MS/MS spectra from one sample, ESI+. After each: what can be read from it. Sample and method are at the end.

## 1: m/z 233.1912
- dominant [50-100%]: 233.190 [C16H25O+ precursor]
- major [15-50%]: 67.055 [C5H7+] 81.071 [C6H9+] 95.050 [C6H7O+] 95.086 [C7H11+] 107.086 [C8H11+] 109.102 [C8H13+] 121.102 [C9H13+] 133.101 [C10H13+] 135.117 [C10H15+ (C6H10O lost)] 147.117 [C11H15+ (C5H10O lost)] 215.180
- minor [4-15%]: 83.086 [C6H11+] 91.055 [C7H7+] 93.070 [C7H9+] 105.070 [C8H9+] 119.086 [C9H11+] 123.117 [C9H15+] 131.086 [C10H11+] 145.101 149.097 [C10H13O+ (C6H12 lost)] 151.112 [C10H15O+ (C6H10 lost)] 159.117 [C12H15+ (C4H10O lost)] 163.112 [C11H15O+ (C5H10 lost)] 173.133 [C13H17+ (C3H8O lost)] 175.148 189.164 191.179
Interpretation: Ion formula C16H25O+; adduct and structure open. Retention 2132 s.

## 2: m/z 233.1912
- dominant [50-100%]: 233.190 [C16H25O+ precursor]
- major [15-50%]: 67.055 [C5H7+] 81.071 [C6H9+] 93.071 [C7H9+] 95.086 [C7H11+] 109.102 [C8H13+] 119.086 [C9H11+] 121.102 [C9H13+] 133.101 [C10H13+] 135.117 [C10H15+ (C6H10O lost)] 147.117 [C11H15+ (C5H10O lost)] 151.112 [C10H15O+ (C6H10 lost)] 159.117 [C12H15+ (C4H10O lost)] 215.179
- minor [4-15%]: 69.071 [C5H9+] 83.086 [C6H11+] 91.055 [C7H7+] 95.050 [C6H7O+] 105.070 [C8H9+] 107.086 [C8H11+] 123.117 [C9H15+] 131.086 [C10H11+] 145.101 [C11H13+ (C5H12O lost)] 149.133 [C11H17+ (C5H8O lost)] 163.112 [C11H15O+ (C5H10 lost)] 175.148 189.164 191.179
Interpretation: Ion formula C16H25O+; adduct and structure open. Retention 2133 s.

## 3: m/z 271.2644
- dominant [50-100%]: 271.263 [C17H35O2+ precursor]
- major [15-50%]: 57.071 [C4H9+] 69.071 [C5H9+] 71.086 [C5H11+] 83.086 [C6H11+] 85.102 [C6H13+] 103.076 [C5H11O2+] 117.091 [C6H13O2+]
- minor [4-15%]: 55.055 [C4H7+] 73.066 [C4H9O+] 81.071 [C6H9+] 89.061 95.086 [C7H11+] 97.065 [C6H9O+] 97.102 [C7H13+] 121.102 [C9H13+] 131.107 [C7H15O2+] 135.117 [C10H15+]
- trace [0-4%]: 59.050 [C3H7O+] 67.055 [C5H7+] 71.050 [C4H7O+] 107.086 [C8H11+] 109.102 111.081 [C7H11O+] 111.117 [C8H15+] 115.076 [C6H11O2+] 125.096 [C8H13O+] 149.133 [C11H17+]
Interpretation: C17H35O2+; most likely C17H34O2 as [M+H]+. No structure assigned. Class: Fatty Acyls. Retention 2135 s.
Structure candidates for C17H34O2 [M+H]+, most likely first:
  38% Methyl hexadecanoate, CCCCCCCCCCCCCCCC(=O)OC
  62% other

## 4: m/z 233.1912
- dominant [50-100%]: 233.190 [C16H25O+ precursor]
- major [15-50%]: 67.055 [C5H7+] 81.071 [C6H9+] 93.071 [C7H9+] 95.050 [C6H7O+] 95.086 [C7H11+] 107.086 [C8H11+] 109.102 [C8H13+] 121.101 [C9H13+] 133.102 [C10H13+] 135.117 [C10H15+ (C6H10O lost)] 147.117 [C11H15+ (C5H10O lost)] 215.180 [C16H23+ (H2O lost)]
- minor [4-15%]: 55.055 [C4H7+] 83.086 [C6H11+] 105.070 [C8H9+] 119.086 [C9H11+] 123.117 [C9H15+] 131.086 [C10H11+] 145.102 [C11H13+ (C5H12O lost)] 149.133 [C11H17+ (C5H8O lost)] 151.112 [C10H15O+ (C6H10 lost)] 159.117 163.112 [C11H15O+ (C5H10 lost)] 173.132 175.148 [C13H19+ (C3H6O lost)] 189.164 [C14H21+ (C2H4O lost)] 191.180
Interpretation: Ion formula C16H25O+; adduct and structure open. Retention 2135 s.

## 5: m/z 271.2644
- dominant [50-100%]: 271.263 [C17H35O2+ precursor]
- major [15-50%]: 57.071 [C4H9+] 69.071 [C5H9+] 71.087 [C5H11+] 83.086 [C6H11+] 85.102 [C6H13+] 103.076 [C5H11O2+] 117.092 [C6H13O2+]
- minor [4-15%]: 55.055 [C4H7+] 73.066 [C4H9O+] 95.086 [C7H11+] 97.066 [C6H9O+] 97.102 [C7H13+] 111.081 [C7H11O+] 131.107 [C7H15O2+] 135.117 [C10H15+]
- trace [0-4%]: 59.050 [C3H7O+] 67.055 [C5H7+] 81.071 [C6H9+] 83.050 [C5H7O+] 89.060 107.086 [C8H11+] 109.102 [C8H13+] 115.075 [C6H11O2+] 121.102 [C9H13+] 125.097 [C8H13O+] 139.112 [C9H15O+] 149.132 [C11H17+]
Interpretation: C17H35O2+; most likely C17H34O2 as [M+H]+. No structure assigned. Class: Fatty Acyls. Retention 2136 s.
Structure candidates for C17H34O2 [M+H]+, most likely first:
  38% Methyl hexadecanoate, CCCCCCCCCCCCCCCC(=O)OC
  62% other

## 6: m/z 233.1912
- dominant [50-100%]: 233.190 [C16H25O+ precursor]
- major [15-50%]: 67.055 [C5H7+] 81.071 [C6H9+] 93.071 [C7H9+] 95.086 [C7H11+] 107.086 [C8H11+] 109.102 [C8H13+] 121.102 [C9H13+] 133.101 [C10H13+] 135.117 [C10H15+ (C6H10O lost)] 147.117 [C11H15+ (C5H10O lost)] 215.179
- minor [4-15%]: 69.071 [C5H9+] 79.055 [C6H7+] 83.086 [C6H11+] 95.050 [C6H7O+] 105.070 [C8H9+] 119.086 [C9H11+] 123.117 [C9H15+] 131.086 [C10H11+] 145.101 [C11H13+ (C5H12O lost)] 149.133 [C11H17+ (C5H8O lost)] 151.112 [C10H15O+ (C6H10 lost)] 159.117 [C12H15+ (C4H10O lost)] 163.112 [C11H15O+ (C5H10 lost)] 175.148 [C13H19+ (C3H6O lost)] 189.164 [C14H21+ (C2H4O lost)] 191.180 [C14H23+ (C2H2O lost)]
Interpretation: Ion formula C16H25O+; adduct and structure open. Retention 2136 s.

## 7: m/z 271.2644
- dominant [50-100%]: 57.071 [C4H9+] 271.263 [C17H35O2+ precursor]
- major [15-50%]: 69.071 [C5H9+] 71.086 [C5H11+] 83.086 [C6H11+] 85.102 [C6H13+] 103.076 [C5H11O2+] 117.092 [C6H13O2+]
- minor [4-15%]: 55.055 [C4H7+] 81.071 [C6H9+] 89.060 95.086 [C7H11+] 97.065 [C6H9O+] 97.102 [C7H13+] 107.086 [C8H11+] 121.102 [C9H13+] 125.096 [C8H13O+] 135.117 [C10H15+]
- trace [0-4%]: 59.050 [C3H7O+] 67.055 [C5H7+] 71.050 [C4H7O+] 73.066 [C4H9O+] 93.071 [C7H9+] 111.081 [C7H11O+] 111.118 [C8H15+] 131.107 [C7H15O2+] 149.132 201.185
Interpretation: C17H35O2+; most likely C17H34O2 as [M+H]+. No structure assigned. Class: Fatty Acyls. Retention 2138 s.
Structure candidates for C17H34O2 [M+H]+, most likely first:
  38% Methyl hexadecanoate, CCCCCCCCCCCCCCCC(=O)OC
  62% other

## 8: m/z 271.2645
- dominant [50-100%]: 271.263 [C17H35O2+ precursor]
- major [15-50%]: 57.071 [C4H9+] 69.071 [C5H9+] 71.086 [C5H11+] 83.086 [C6H11+] 85.102 [C6H13+] 103.076 [C5H11O2+] 117.091 [C6H13O2+]
- minor [4-15%]: 55.055 [C4H7+] 73.066 [C4H9O+] 81.071 [C6H9+] 95.086 [C7H11+] 97.065 [C6H9O+] 97.102 [C7H13+] 107.086 [C8H11+] 131.107 [C7H15O2+]
- trace [0-4%]: 59.050 [C3H7O+] 67.055 [C5H7+] 89.061 93.070 [C7H9+] 109.102 [C8H13+] 111.081 [C7H11O+] 111.118 [C8H15+] 115.076 [C6H11O2+] 121.102 [C9H13+] 125.096 [C8H13O+] 135.117 [C10H15+] 145.123 [C8H17O2+]
Interpretation: C17H35O2+; most likely C17H34O2 as [M+H]+. No structure assigned. Retention 2139 s.
Structure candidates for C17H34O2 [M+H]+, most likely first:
  38% Methyl hexadecanoate, CCCCCCCCCCCCCCCC(=O)OC
  62% other

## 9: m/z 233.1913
- dominant [50-100%]: 233.190 [C16H25O+ precursor]
- major [15-50%]: 67.055 [C5H7+] 81.071 [C6H9+] 93.071 [C7H9+] 95.086 [C7H11+] 107.086 [C8H11+] 109.102 [C8H13+] 119.086 [C9H11+] 121.102 [C9H13+] 123.117 [C9H15+] 133.101 [C10H13+] 135.117 [C10H15+ (C6H10O lost)] 147.117 [C11H15+ (C5H10O lost)] 151.112 [C10H15O+ (C6H10 lost)] 215.179
- minor [4-15%]: 79.055 [C6H7+] 83.086 [C6H11+] 95.050 [C6H7O+] 105.071 [C8H9+] 107.050 [C7H7O+] 131.086 [C10H11+] 145.102 [C11H13+ (C5H12O lost)] 149.133 [C11H17+ (C5H8O lost)] 159.117 163.112 [C11H15O+ (C5H10 lost)] 173.132 175.148 [C13H19+ (C3H6O lost)] 191.179
Interpretation: Ion formula C16H25O+; adduct and structure open. Retention 2139 s.

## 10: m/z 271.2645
- dominant [50-100%]: 57.071 [C4H9+] 271.263 [C17H35O2+ precursor]
- major [15-50%]: 69.071 [C5H9+] 71.086 [C5H11+] 83.086 [C6H11+] 85.102 [C6H13+] 103.076 [C5H11O2+] 117.091 [C6H13O2+]
- minor [4-15%]: 55.055 [C4H7+] 59.050 [C3H7O+] 81.071 [C6H9+] 89.060 95.086 [C7H11+] 97.065 [C6H9O+] 97.102 [C7H13+] 111.081 [C7H11O+] 121.102 [C9H13+] 131.107 [C7H15O2+] 135.117 [C10H15+]
- trace [0-4%]: 71.050 [C4H7O+] 73.066 [C4H9O+] 93.071 [C7H9+] 107.086 [C8H11+] 109.102 [C8H13+] 111.117 125.097 [C8H13O+] 145.122 [C8H17O2+] 149.133 [C11H17+]
Interpretation: C17H35O2+; most likely C17H34O2 as [M+H]+. No structure assigned. Class: Fatty Acyls. Retention 2141 s.
Structure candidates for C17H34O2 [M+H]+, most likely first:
  38% Methyl hexadecanoate, CCCCCCCCCCCCCCCC(=O)OC
  62% other

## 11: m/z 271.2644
- dominant [50-100%]: 57.071 [C4H9+] 271.263 [C17H35O2+ precursor]
- major [15-50%]: 69.071 [C5H9+] 71.086 [C5H11+] 83.086 [C6H11+] 103.076 [C5H11O2+] 117.091 [C6H13O2+]
- minor [4-15%]: 55.055 [C4H7+] 67.055 [C5H7+] 81.071 [C6H9+] 85.102 [C6H13+] 95.086 [C7H11+] 97.102 [C7H13+] 111.081 [C7H11O+] 131.107 [C7H15O2+] 135.117 [C10H15+]
- trace [0-4%]: 59.050 71.050 [C4H7O+] 73.066 [C4H9O+] 89.061 97.066 [C6H9O+] 107.086 109.102 121.101 [C9H13+] 125.096 [C8H13O+] 139.112 149.132 [C11H17+] 163.149
Interpretation: C17H35O2+; most likely C17H34O2 as [M+H]+. No structure assigned. Retention 2142 s.
Structure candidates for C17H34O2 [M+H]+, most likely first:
  38% Methyl hexadecanoate, CCCCCCCCCCCCCCCC(=O)OC
  62% other

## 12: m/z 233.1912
- dominant [50-100%]: 233.190 [C16H25O+ precursor]
- major [15-50%]: 67.055 [C5H7+] 81.071 [C6H9+] 93.071 [C7H9+] 95.050 [C6H7O+] 95.086 [C7H11+] 107.086 [C8H11+] 109.102 [C8H13+] 119.086 [C9H11+] 121.102 [C9H13+] 133.102 [C10H13+] 135.117 [C10H15+ (C6H10O lost)] 147.117 [C11H15+ (C5H10O lost)] 163.112 215.180 [C16H23+ (H2O lost)]
- minor [4-15%]: 69.071 [C5H9+] 79.055 [C6H7+] 83.086 [C6H11+] 91.055 [C7H7+] 105.070 [C8H9+] 123.117 [C9H15+] 131.086 [C10H11+] 145.102 [C11H13+ (C5H12O lost)] 149.133 [C11H17+ (C5H8O lost)] 151.111 159.117 [C12H15+ (C4H10O lost)] 175.148 191.179
Interpretation: Ion formula C16H25O+; adduct and structure open. Retention 2144 s.

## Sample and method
Species: Streptomyces coelicolor
Instrument: Diones UltiMate 3000
Preparation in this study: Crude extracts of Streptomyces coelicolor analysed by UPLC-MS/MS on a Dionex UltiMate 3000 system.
Title: Streptomyces data August 2019
Tags: Streptomyces
